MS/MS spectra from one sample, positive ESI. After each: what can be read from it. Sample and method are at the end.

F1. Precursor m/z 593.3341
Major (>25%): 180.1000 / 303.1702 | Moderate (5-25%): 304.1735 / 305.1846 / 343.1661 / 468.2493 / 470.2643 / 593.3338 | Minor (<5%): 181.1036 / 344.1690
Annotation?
Likely formula C33H44N4O6 ([M+H]+, ion C33H45N4O6+). RT = 3.7 min.
Peak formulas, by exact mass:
  180.1000 C10H14NO2+
  305.1846 C17H25N2O3+
  593.3338 precursor
Structure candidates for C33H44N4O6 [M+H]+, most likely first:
  Urobilinogen, CCC1=C(C)C(Cc2[nH]c(Cc3[nH]c(CC4NC(=O)C(C)=C4CC)c(C)c3CCC(=O)O)c(CCC(=O)O)c2C)NC1=O 0.47
  CCC1=C(C)C(Cc2[nH]c(Cc3[nH]c(CC4NC(=O)C(CC)=C4C)c(C)c3CCC(=O)O)c(CCC(=O)O)c2C)NC1=O 0.14
  not listed 0.39

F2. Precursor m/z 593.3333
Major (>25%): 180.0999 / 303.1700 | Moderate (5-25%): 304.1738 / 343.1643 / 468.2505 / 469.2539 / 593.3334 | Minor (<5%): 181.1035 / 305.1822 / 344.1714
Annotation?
Likely formula C33H44N4O6 ([M+H]+, ion C33H45N4O6+). Likely class: Tetrapyrroles and derivatives. RT = 3.8 min.
Peak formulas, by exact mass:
  180.0999 C10H14NO2+
  593.3334 precursor
Structure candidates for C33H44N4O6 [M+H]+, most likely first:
  Urobilinogen, CCC1=C(C)C(Cc2[nH]c(Cc3[nH]c(CC4NC(=O)C(C)=C4CC)c(C)c3CCC(=O)O)c(CCC(=O)O)c2C)NC1=O 0.47
  CCC1=C(C)C(Cc2[nH]c(Cc3[nH]c(CC4NC(=O)C(CC)=C4C)c(C)c3CCC(=O)O)c(CCC(=O)O)c2C)NC1=O 0.14
  not listed 0.39

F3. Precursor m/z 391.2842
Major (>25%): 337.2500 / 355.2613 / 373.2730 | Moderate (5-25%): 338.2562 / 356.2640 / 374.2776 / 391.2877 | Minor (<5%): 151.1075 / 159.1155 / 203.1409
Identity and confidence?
C24H38O4, [M+H]+: 3a,7k-chenodeoxy-cholic-acid or an isomer (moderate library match). CC(CCC(=O)O)C1CCC2C3C(=O)CC4CC(O)CCC4(C)C3CCC12C. RT = 3.9 min.
Peak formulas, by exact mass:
  159.1155 C12H15+
  337.2500 C24H33O+ (loss of 3 H2O)
  355.2613 C24H35O2+ (loss of 2 H2O)
  373.2730 C24H37O3+ (loss of H2O)

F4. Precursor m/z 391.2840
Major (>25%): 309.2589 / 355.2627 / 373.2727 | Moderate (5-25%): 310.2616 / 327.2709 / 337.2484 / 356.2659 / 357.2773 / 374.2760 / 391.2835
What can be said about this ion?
[M+H]+ of 12-Ketolithocholic acid (C24H38O4); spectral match. CC(CCC(=O)O)C1CCC2C3CCC4CC(O)CCC4(C)C3CC(=O)C12C. RT = 3.9 min.
Peak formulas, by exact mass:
  309.2589 C23H33+ (loss of CH6O4)
  337.2484 C24H33O+ (loss of 3 H2O)
  355.2627 C24H35O2+ (loss of 2 H2O)
  373.2727 C24H37O3+ (loss of H2O)
  391.2835 precursor

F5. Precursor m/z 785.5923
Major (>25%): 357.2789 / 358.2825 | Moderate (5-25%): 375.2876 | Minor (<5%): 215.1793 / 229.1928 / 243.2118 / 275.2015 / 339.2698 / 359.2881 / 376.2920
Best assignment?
The ion is C48H81O8+. Likely class: Steroids and steroid derivatives. RT = 4.1 min.
Peak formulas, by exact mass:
  357.2789 C24H37O2+
  375.2876 C24H39O3+

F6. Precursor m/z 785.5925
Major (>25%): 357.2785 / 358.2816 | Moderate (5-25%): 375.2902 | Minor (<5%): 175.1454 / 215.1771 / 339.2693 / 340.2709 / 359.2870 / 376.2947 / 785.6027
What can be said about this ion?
The ion is C48H81O8+. RT = 4.1 min.
Peak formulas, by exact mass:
  357.2785 C24H37O2+
  375.2902 C24H39O3+

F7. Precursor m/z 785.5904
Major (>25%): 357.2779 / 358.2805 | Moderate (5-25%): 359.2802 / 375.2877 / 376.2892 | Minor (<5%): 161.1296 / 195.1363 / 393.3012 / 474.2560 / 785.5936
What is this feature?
The ion is C48H81O8+. RT = 4.1 min.
Peak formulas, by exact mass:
  357.2779 C24H37O2+
  375.2877 C24H39O3+
  785.5936 precursor
Structure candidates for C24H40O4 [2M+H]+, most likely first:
  ChenoDeoxyCholic acid, CC(CCC(=O)O)C1CCC2C3C(O)CC4CC(O)CCC4(C)C3CCC12C 0.30
  Hyodeoxycholic acid, CC(CCC(=O)O)C1CCC2C3CC(O)C4CC(O)CCC4(C)C3CCC12C 0.06
  not listed 0.64

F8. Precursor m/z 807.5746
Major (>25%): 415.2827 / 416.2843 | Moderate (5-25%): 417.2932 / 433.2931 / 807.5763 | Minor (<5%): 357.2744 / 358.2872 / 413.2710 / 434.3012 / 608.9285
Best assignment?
The ion is C48H80NaO8+. RT = 4.1 min.
Peak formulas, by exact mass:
  417.2932 C24H42NaO4+
  807.5763 precursor

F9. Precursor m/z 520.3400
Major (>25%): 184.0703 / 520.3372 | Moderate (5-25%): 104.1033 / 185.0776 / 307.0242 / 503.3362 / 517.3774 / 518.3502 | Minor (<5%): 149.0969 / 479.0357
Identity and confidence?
The ion is C26H51NO7P+. Likely class: Glycerophospholipids. RT = 4.3 min.
Peak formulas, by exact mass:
  149.0969 C10H13O+
  520.3372 precursor

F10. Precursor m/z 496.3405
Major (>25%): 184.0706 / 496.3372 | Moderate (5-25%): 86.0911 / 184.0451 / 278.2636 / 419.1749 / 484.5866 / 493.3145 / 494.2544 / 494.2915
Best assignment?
The ion is C24H51NO7P+. RT = 4.3 min.
Peak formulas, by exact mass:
  184.0706 C5H15NO4P+
  496.3372 precursor

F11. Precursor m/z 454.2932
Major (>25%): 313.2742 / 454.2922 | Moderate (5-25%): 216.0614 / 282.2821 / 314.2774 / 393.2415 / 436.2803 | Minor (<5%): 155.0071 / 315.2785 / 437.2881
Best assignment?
Fragments are those of a lysophosphatidylethanolamine. Mass fits LPE 16:0, C21H44NO7P, as [M+H]+. Branching and the place of the chain on the backbone are not determined. RT = 4.4 min.
Peak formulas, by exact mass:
  216.0614 C5H15NO6P+
  313.2742 C19H37O3+ (loss of C2H8NO4P)
  393.2415 C19H38O6P+ (loss of C2H7NO)
  436.2803 C21H43NO6P+ (loss of H2O)
  454.2922 precursor

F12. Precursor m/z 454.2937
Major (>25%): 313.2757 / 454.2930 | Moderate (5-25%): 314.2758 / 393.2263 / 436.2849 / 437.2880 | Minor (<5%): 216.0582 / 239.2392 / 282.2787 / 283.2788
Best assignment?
Level 3: LPE 16:0 | C21H44NO7P | [M+H]+. RT = 4.4 min.
Peak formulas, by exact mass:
  313.2757 C19H37O3+ (loss of C2H8NO4P)
  436.2849 C21H43NO6P+ (loss of H2O)
  454.2930 precursor

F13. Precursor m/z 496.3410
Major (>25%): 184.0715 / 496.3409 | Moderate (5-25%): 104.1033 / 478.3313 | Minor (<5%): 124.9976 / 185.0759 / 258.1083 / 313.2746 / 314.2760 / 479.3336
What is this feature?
[M+H]+ of LPC 16:0, C24H50NO7P; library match, given at the level the spectrum supports. RT = 4.4 min.
Peak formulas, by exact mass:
  124.9976 C2H6O4P+
  184.0715 C5H15NO4P+
  258.1083 C8H21NO6P+
  478.3313 C24H49NO6P+ (loss of H2O)
  496.3409 precursor

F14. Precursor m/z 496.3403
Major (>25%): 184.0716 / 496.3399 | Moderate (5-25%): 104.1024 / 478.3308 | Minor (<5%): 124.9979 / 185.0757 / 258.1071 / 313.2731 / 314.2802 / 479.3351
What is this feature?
[M+H]+ of LPC 16:0, C24H50NO7P; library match, given at the level the spectrum supports. The spectrum gives chain length, not branching or attachment site. RT = 4.4 min.
Peak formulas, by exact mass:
  124.9979 C2H6O4P+
  184.0716 C5H15NO4P+
  258.1071 C8H21NO6P+
  313.2731 C19H37O3+ (loss of C5H14NO4P)
  478.3308 C24H49NO6P+ (loss of H2O)
  496.3399 precursor

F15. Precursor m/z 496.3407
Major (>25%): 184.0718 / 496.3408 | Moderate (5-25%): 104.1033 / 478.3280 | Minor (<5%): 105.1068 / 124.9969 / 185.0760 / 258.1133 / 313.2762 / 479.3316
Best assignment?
The ion is C24H51NO7P+. RT = 4.4 min.
Peak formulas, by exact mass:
  184.0718 C5H15NO4P+
  478.3280 C24H49NO6P+ (loss of H2O)
  496.3408 precursor

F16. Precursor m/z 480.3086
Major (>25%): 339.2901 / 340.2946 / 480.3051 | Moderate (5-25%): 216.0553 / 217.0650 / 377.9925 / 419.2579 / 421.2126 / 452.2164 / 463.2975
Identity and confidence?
Lipid: LPE 18:1 (C23H46NO7P, [M+H]+). Double-bond position and branching are not determined. RT = 4.5 min.
Peak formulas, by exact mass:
  339.2901 C21H39O3+ (loss of C2H8NO4P)
  419.2579 C21H40O6P+ (loss of C2H7NO)
  480.3051 precursor

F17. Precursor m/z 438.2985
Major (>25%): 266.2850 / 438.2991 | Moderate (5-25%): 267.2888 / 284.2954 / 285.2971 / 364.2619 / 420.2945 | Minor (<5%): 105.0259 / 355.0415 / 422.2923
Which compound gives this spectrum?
The ion is C21H45NO6P+. RT = 4.5 min.
Peak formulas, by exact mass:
  266.2850 C18H36N+ (loss of C3H9O6P)
  284.2954 C18H38NO+ (loss of C3H7O5P)
  364.2619 C18H39NO4P+ (loss of C3H6O2)
  438.2991 precursor

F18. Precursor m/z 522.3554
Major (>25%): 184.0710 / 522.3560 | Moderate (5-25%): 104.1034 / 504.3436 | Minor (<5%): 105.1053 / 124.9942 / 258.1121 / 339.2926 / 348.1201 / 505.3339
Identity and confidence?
The ion is C26H53NO7P+. RT = 4.5 min.
Peak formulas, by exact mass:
  184.0710 C5H15NO4P+
  504.3436 C26H51NO6P+ (loss of H2O)
  522.3560 precursor

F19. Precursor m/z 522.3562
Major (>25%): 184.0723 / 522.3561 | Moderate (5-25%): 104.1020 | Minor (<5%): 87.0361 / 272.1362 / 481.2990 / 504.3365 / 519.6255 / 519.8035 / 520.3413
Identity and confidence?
The ion is C26H53NO7P+. RT = 4.5 min.
Peak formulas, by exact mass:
  184.0723 C5H15NO4P+
  522.3561 precursor

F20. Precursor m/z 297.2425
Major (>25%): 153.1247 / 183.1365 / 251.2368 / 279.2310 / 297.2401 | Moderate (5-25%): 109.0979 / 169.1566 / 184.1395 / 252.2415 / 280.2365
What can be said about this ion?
Likely formula C18H32O3 ([M+H]+, ion C18H33O3+). RT = 4.7 min.
Peak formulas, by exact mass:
  169.1566 C11H21O+ (loss of C7H12O2)
  183.1365 C11H19O2+ (loss of C7H14O)
  251.2368 C17H31O+ (loss of CH2O2)
  279.2310 C18H31O2+ (loss of H2O)
  297.2401 precursor

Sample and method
Organism or sample type: Homo sapiens
Mass spectrometer: maXis
Sample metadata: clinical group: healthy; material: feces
Dataset: DrugMetabolism
Accession: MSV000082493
